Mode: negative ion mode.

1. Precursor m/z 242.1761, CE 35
242.176 [100] C13H24NO3- (precursor)
225.149 [43] C13H21O3- (loss of NH3)
224.165 [7] C13H22NO2- (loss of H2O)
218.976 [4]
198.113 [6] C10H16NO3- (loss of C3H8)
182.988 [5]
181.159 [33] C12H21O- (loss of CH3NO2)
168.120 [2]
165.206 [3]
126.056 [3] C6H8NO2- (loss of C7H16O)
112.985 [7]
107.866 [3]
95.062 [3]
73.029 [5] C3H5O2- (loss of C10H19NO)
68.996 [4]
61.988 [5]
59.893 [3]
59.013 [46] C2H3O2- (loss of C11H21NO)
ID: Ion formula C13H24NO3-; adduct and structure open. (p = 0.97). Retention time: 3.9 min.

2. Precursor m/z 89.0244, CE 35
89.024 [100] C3H5O3- (precursor)
76.055 [7]
66.056 [6]
59.013 [21] C2H3O2- (loss of CH2O)
ID: Ion C3H5O3-, likely [M-H]- of C3H6O3; structure open. (p = 0.92). Retention time: 3.9 min.
Possible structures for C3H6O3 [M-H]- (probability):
- 3-hydroxypropionic acid, O=C(O)CCO (36%)
- 3-(hydroxymethyl)oxiran-2-ol, OCC1OC1O (11%)
- Methoxyacetic acid, COCC(=O)O (10%)
- none of these (43%)

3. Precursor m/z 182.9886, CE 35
112.985 [78] C2F3O2- (loss of CHF3)
112.040 [4]
109.017 [2]
80.100 [2]
68.995 [100] CF3- (loss of C2HF3O2)
61.988 [38]
59.014 [3]
57.034 [3]
ID: Ion formula C3HF6O2-; adduct and structure open. Class: Organooxygen compounds. (p = 0.99). Retention time: 3.9 min.

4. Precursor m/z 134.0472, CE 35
134.047 [100] C5H4N5- (precursor)
107.036 [35] C4H3N4- (loss of HCN)
100.022 [1]
92.025 [13] C4H2N3- (loss of CH2N2)
87.969 [1]
80.965 [1]
68.025 [2]
65.014 [3] C3HN2- (loss of C2H3N3)
ID: [M-H]-, C5H5N5, Nc1ncnc2[nH]cnc12, Adenine [level 2]. Retention time: 3.9 min.

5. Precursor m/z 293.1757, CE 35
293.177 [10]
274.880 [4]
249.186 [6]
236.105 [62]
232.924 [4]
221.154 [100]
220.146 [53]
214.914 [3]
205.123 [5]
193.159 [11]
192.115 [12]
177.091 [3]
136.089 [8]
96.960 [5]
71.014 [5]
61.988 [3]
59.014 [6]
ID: Unassigned. Retention time: 3.9 min.

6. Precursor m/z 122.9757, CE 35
122.975 [26] C2H3O4S- (precursor)
95.025 [3]
95.014 [3]
94.980 [20] CH3O3S- (loss of CO)
79.957 [100]
64.006 [3]
59.013 [8] C2H3O2- (loss of O2S)
ID: Ion formula C2H3O4S-; adduct and structure open. Class: Organic sulfonic acids and derivatives. (p = 1.00). Retention time: 3.9 min.

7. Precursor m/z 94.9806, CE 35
94.980 [94] CH3O3S- (precursor)
79.957 [43]
76.970 [100] CHO2S- (loss of H2O)
68.014 [3]
67.030 [13]
65.014 [2]
50.003 [5]
ID: Ion formula CH3O3S-; adduct and structure open. May be an in-source fragment. (p = 0.95). Retention time: 3.9 min.

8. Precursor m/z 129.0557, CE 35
129.055 [86] C6H9O3- (precursor)
111.045 [36] C6H7O2- (loss of H2O)
109.109 [12]
101.024 [12] C4H5O3- (loss of C2H4)
91.041 [12]
87.009 [64] C3H3O3- (loss of C3H6)
86.025 [20]
85.066 [32] C5H9O- (loss of CO2)
85.029 [75] C4H5O2- (loss of C2H4O)
84.943 [13]
83.050 [40] C5H7O- (loss of CH2O2)
81.034 [12] C5H5O- (loss of CH4O2)
69.009 [14]
60.891 [11]
60.009 [79]
59.014 [60] C2H3O2- (loss of C4H6O)
58.911 [11]
57.034 [100] C3H5O- (loss of C3H4O2)
ID: Ion formula C6H9O3-; adduct and structure open. (p = 1.00). Retention time: 3.9 min.

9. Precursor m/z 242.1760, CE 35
242.176 [100] C13H24NO3- (precursor)
225.149 [46] C13H21O3- (loss of NH3)
224.165 [8] C13H22NO2- (loss of H2O)
198.113 [6] C10H16NO3- (loss of C3H8)
189.083 [3]
182.988 [4]
181.160 [29] C12H21O- (loss of CH3NO2)
161.085 [3]
145.148 [3]
126.056 [4] C6H8NO2- (loss of C7H16O)
112.985 [7]
103.920 [3]
73.029 [4] C3H5O2- (loss of C10H19NO)
69.958 [3]
68.995 [3]
61.988 [6]
60.017 [4]
59.014 [48] C2H3O2- (loss of C11H21NO)
ID: Ion formula C13H24NO3-; adduct and structure open. Class: Fatty Acyls. (p = 0.97). Retention time: 4.0 min.

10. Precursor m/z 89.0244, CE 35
89.024 [100] C3H5O3- (precursor)
65.950 [8]
59.015 [9]
59.013 [33] C2H3O2- (loss of CH2O)
ID: Ion C3H5O3-, likely [M-H]- of C3H6O3; structure open. (p = 0.94). Retention time: 4.0 min.
Possible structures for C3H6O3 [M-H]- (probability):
- 3-hydroxypropionic acid, O=C(O)CCO (36%)
- Methoxyacetic acid, COCC(=O)O (10%)
- none of these (54%)

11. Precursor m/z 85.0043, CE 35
85.004 [100] C2HN2O2- (precursor)
68.001 [2] C2N2O-•
64.062 [1]
57.993 [7] CNO2- (loss of HCN)
ID: Ion C2HN2O2-, likely [M-H]- of C2H2N2O2; structure open. (p = 0.99). Retention time: 4.0 min.
Possible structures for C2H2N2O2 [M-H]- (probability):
- 1-cyano-N-hydroxyformamide, N#CC(=O)NO (29%)
- Furoxan, [O-][n+]1ccno1 (7%)
- none of these (64%)

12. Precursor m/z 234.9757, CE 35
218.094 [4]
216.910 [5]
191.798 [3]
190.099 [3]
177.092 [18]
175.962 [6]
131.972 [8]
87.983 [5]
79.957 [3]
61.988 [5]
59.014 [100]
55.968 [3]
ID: No confident match or formula. Retention time: 4.0 min.

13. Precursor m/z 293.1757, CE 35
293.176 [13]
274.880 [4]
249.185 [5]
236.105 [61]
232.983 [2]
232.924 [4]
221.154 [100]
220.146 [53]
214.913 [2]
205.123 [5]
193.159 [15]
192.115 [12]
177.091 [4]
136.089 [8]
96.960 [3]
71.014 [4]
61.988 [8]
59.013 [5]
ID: No annotation. Retention time: 4.0 min.

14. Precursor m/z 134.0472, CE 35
134.047 [100] C5H4N5- (precursor)
107.036 [36] C4H3N4- (loss of HCN)
92.025 [11] C4H2N3- (loss of CH2N2)
80.965 [1]
68.025 [2]
65.014 [3] C3HN2- (loss of C2H3N3)
ID: Adenine, C5H5N5, [M-H]-, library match (level 2). SMILES Nc1ncnc2[nH]cnc12. Retention time: 4.0 min.

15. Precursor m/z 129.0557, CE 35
129.055 [91] C6H9O3- (precursor)
111.045 [56] C6H7O2- (loss of H2O)
101.024 [17] C4H5O3- (loss of C2H4)
87.008 [69] C3H3O3- (loss of C3H6)
85.066 [28] C5H9O- (loss of CO2)
85.029 [64] C4H5O2- (loss of C2H4O)
83.050 [39] C5H7O- (loss of CH2O2)
81.034 [26] C5H5O- (loss of CH4O2)
73.029 [15] C3H5O2- (loss of C3H4O)
72.910 [14]
60.009 [78]
59.014 [63] C2H3O2- (loss of C4H6O)
58.030 [18]
57.034 [100] C3H5O- (loss of C3H4O2)
ID: Ion formula C6H9O3-; adduct and structure open. (p = 1.00). Retention time: 4.0 min.

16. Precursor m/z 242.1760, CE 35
242.176 [100] C13H24NO3- (precursor)
225.149 [43] C13H21O3- (loss of NH3)
224.165 [5] C13H22NO2- (loss of H2O)
198.186 [3] C12H24NO- (loss of CO2)
198.113 [7] C10H16NO3- (loss of C3H8)
197.083 [3]
182.987 [3]
181.159 [27] C12H21O- (loss of CH3NO2)
157.114 [3]
126.056 [5] C6H8NO2- (loss of C7H16O)
112.985 [9]
80.104 [3]
79.107 [3]
68.995 [3]
62.969 [3]
61.988 [6]
59.013 [52] C2H3O2- (loss of C11H21NO)
ID: Ion formula C13H24NO3-; adduct and structure open. (p = 0.97). Retention time: 4.0 min.

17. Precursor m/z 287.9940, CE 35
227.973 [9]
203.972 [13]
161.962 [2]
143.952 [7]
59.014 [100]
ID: No annotation. Retention time: 4.0 min.

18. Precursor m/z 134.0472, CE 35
134.047 [100] C5H4N5- (precursor)
107.036 [36] C4H3N4- (loss of HCN)
92.025 [12] C4H2N3- (loss of CH2N2)
80.965 [1]
68.025 [1]
65.014 [3] C3HN2- (loss of C2H3N3)
ID: C5H5N5, seen as [M-H]-; assigned to Adenine, Nc1nc[nH]c2ncnc1-2. (p = 0.95). Retention time: 4.1 min.
Possible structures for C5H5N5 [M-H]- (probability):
- Adenine, Nc1nc[nH]c2ncnc1-2 (95%)
- none of these (5%)

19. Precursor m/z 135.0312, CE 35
135.031 [80] C5H3N4O- (precursor)
133.016 [3]
108.039 [4]
106.028 [2]
99.926 [3]
93.034 [3]
92.025 [100] C4H2N3- (loss of HNCO)
66.009 [7]
65.014 [22] C3HN2- (loss of C2H2N2O)
ID: Ion formula C5H3N4O-; adduct and structure open. (p = 1.00). Retention time: 4.1 min.

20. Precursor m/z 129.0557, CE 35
129.055 [94] C6H9O3- (precursor)
120.945 [12]
111.045 [47] C6H7O2- (loss of H2O)
105.060 [12]
101.024 [19] C4H5O3- (loss of C2H4)
87.008 [84] C3H3O3- (loss of C3H6)
86.024 [20]
85.065 [33] C5H9O- (loss of CO2)
85.029 [62] C4H5O2- (loss of C2H4O)
84.943 [14]
83.050 [27] C5H7O- (loss of CH2O2)
81.034 [18] C5H5O- (loss of CH4O2)
68.998 [16] C3HO2- (loss of C3H8O)
60.009 [87]
59.013 [91] C2H3O2- (loss of C4H6O)
58.029 [18]
57.034 [100] C3H5O- (loss of C3H4O2)
ID: Ion formula C6H9O3-; adduct and structure open. (p = 1.00). Retention time: 4.1 min.

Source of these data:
Organism: Homo sapiens
Mass spectrometer: Thermo Orbitrap Fusion Lumos Tribrid
Study design: Pre-infusion CD19 CAR-T cell products from leukemia patients were profiled by untargeted metabolomics. The design compares products from patients with long-term versus short-term clinical response.
Material: pre-infusion CD19 CAR-T cells
Clinical group: leukemia
Method: HILIC negative mode
Sample: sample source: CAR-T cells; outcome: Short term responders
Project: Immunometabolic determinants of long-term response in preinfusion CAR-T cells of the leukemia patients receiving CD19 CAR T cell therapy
